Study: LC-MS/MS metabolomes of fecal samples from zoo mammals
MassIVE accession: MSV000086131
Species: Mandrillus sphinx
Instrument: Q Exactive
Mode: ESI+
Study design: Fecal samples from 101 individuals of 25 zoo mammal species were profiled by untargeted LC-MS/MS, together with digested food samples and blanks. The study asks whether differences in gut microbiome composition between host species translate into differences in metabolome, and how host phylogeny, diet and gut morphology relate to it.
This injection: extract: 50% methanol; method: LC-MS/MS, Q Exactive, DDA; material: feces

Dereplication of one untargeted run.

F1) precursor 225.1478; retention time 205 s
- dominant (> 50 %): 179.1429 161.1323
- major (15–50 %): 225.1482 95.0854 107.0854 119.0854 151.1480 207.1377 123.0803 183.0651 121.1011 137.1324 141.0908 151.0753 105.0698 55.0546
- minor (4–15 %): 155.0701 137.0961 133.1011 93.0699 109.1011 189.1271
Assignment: The ion is C13H21O3+.
Peak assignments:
- 55.0546 = C4H7+
- 93.0699 = C7H9+
- 95.0854 = C7H11+
- 105.0698 = C8H9+
- 107.0854 = C8H11+
- 109.1011 = C8H13+
- 119.0854 = C9H11+
- 121.1011 = C9H13+
- 123.0803 = C8H11O+
- 133.1011 = C10H13+
- 137.0961 = C9H13O+
- 137.1324 = C10H17+
- 141.0908 = C8H13O2+
- 151.0753 = C9H11O2+
- 151.1480 = C11H19+
- 155.0701 = C8H11O3+
- 161.1323 = C12H17+
- 179.1429 = C12H19O+
- 189.1271 = C13H17O+
- 207.1377 = C13H19O2+
- 225.1482 = precursor

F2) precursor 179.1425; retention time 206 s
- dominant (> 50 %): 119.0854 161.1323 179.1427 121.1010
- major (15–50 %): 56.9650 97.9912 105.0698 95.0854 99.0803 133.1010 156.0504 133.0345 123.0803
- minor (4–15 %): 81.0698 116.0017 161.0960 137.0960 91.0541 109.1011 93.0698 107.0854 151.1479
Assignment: The ion is C12H19O+. Co-elutes with F1, which gives this ion as a fragment: possibly formed in the source.
Peak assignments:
- 81.0698 = C6H9+
- 91.0541 = C7H7+
- 93.0698 = C7H9+
- 95.0854 = C7H11+
- 99.0803 = C6H11O+
- 105.0698 = C8H9+
- 107.0854 = C8H11+
- 109.1011 = C8H13+
- 119.0854 = C9H11+
- 121.1010 = C9H13+
- 123.0803 = C8H11O+
- 133.1010 = C10H13+
- 137.0960 = C9H13O+
- 151.1479 = C11H19+
- 161.1323 = C12H17+
- 179.1427 = precursor

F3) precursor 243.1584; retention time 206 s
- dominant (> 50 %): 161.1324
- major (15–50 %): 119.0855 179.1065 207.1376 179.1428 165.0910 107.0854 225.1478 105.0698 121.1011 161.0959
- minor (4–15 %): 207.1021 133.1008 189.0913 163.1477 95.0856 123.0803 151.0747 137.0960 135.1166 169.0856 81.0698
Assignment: Likely formula C13H22O4 ([M+H]+, ion C13H23O4+).
Peak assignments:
- 81.0698 = C6H9+
- 95.0856 = C7H11+
- 105.0698 = C8H9+
- 107.0854 = C8H11+
- 119.0855 = C9H11+
- 121.1011 = C9H13+
- 123.0803 = C8H11O+
- 133.1008 = C10H13+
- 135.1166 = C10H15+
- 137.0960 = C9H13O+
- 161.0959 = C11H13O+
- 161.1324 = C12H17+
- 163.1477 = C12H19+
- 165.0910 = C10H13O2+
- 169.0856 = C9H13O3+
- 179.1065 = C11H15O2+
- 179.1428 = C12H19O+
- 207.1376 = C13H19O2+
- 225.1478 = C13H21O3+

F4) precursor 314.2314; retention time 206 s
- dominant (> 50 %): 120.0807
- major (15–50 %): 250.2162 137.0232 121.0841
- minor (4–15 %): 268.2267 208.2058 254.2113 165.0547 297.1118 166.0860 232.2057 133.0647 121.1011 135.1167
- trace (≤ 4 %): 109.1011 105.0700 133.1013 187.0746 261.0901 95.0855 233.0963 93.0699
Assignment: The ion is C17H32NO4+.
Peak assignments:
- 120.0807 = C8H10N+
- 121.1011 = C9H13+
- 133.0647 = C9H9O+
- 135.1167 = C10H15+
- 137.0232 = C7H5O3+
- 165.0547 = C9H9O3+
- 166.0860 = C9H12NO2+
- 208.2058 = C14H26N+
- 232.2057 = C16H26N+
- 250.2162 = C16H28NO+
- 254.2113 = C15H28NO2+
- 268.2267 = C16H30NO2+

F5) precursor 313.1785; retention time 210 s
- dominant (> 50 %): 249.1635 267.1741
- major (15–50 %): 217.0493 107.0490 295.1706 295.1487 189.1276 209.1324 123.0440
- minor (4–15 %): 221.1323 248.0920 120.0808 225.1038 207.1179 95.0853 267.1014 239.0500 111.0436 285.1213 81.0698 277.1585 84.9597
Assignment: The ion is C20H25O3+.
Peak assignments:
- 81.0698 = C6H9+
- 95.0853 = C7H11+
- 107.0490 = C7H7O+
- 111.0436 = C6H7O2+
- 123.0440 = C7H7O2+
- 189.1276 = C13H17O+
- 209.1324 = C16H17+
- 221.1323 = C17H17+
- 249.1635 = C19H21+
- 267.1741 = C19H23O+
- 277.1585 = C20H21O+
